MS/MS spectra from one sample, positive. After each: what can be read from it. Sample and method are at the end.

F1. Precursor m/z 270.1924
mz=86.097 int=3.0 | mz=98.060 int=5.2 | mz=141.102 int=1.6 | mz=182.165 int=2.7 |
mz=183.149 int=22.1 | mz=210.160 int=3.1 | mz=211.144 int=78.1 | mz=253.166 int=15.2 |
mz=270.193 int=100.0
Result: C12H24N5O2+; most likely C12H23N5O2 as [M+H]+. No structure assigned. Retention time: 2.0 min.
Annotated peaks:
m/z 98.060 C5H8NO+ (C7H16N4O lost)
m/z 183.149 C10H19N2O+ (C2H5N3O lost)
m/z 211.144 C11H19N2O2+ (CH5N3 lost)
m/z 253.166 C12H21N4O2+ (NH3 lost)
m/z 270.193 C12H24N5O2+ (precursor)
Candidates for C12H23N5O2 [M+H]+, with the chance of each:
cyclo(L-Leu-Arg), CC(C)CC1NC(=O)C(CCCNC(=N)N)NC1=O (0.44)
CCC(C)C1NC(=O)C(CCCNC(=N)N)NC1=O (in silico) (0.07)
none of these (0.49)

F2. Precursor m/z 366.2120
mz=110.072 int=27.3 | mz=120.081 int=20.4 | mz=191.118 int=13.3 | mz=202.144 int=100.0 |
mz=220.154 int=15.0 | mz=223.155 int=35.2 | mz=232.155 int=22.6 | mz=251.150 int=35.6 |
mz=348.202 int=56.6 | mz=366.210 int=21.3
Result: Level 4: C16H32NO8+. Retention time: 2.0 min.
Annotated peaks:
m/z 120.081 C8H10N+
m/z 202.144 C10H20NO3+ (C6H12O5 lost)
m/z 220.154 C10H22NO4+ (C6H10O4 lost)
m/z 232.155 C11H22NO4+ (C5H10O4 lost)
m/z 251.150 C11H23O6+ (C5H9NO2 lost)
m/z 348.202 C16H30NO7+ (H2O lost)
m/z 366.210 C16H32NO8+ (precursor)

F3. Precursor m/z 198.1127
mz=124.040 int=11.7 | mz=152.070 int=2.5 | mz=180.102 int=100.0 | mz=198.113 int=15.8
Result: Composition C10H16NO3+; not identified further. Retention time: 2.0 min.
Annotated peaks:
m/z 124.040 C6H6NO2+ (C4H10O lost)
m/z 180.102 C10H14NO2+ (H2O lost)
m/z 198.113 C10H16NO3+ (precursor)

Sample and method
Instrument: Q Exactive
Preparation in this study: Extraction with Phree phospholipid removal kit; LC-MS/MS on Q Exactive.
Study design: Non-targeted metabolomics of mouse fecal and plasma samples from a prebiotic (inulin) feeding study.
Run type: pooled QC
Data set: Plasma and Fecal Samples
Keywords: metabolomics, plasma
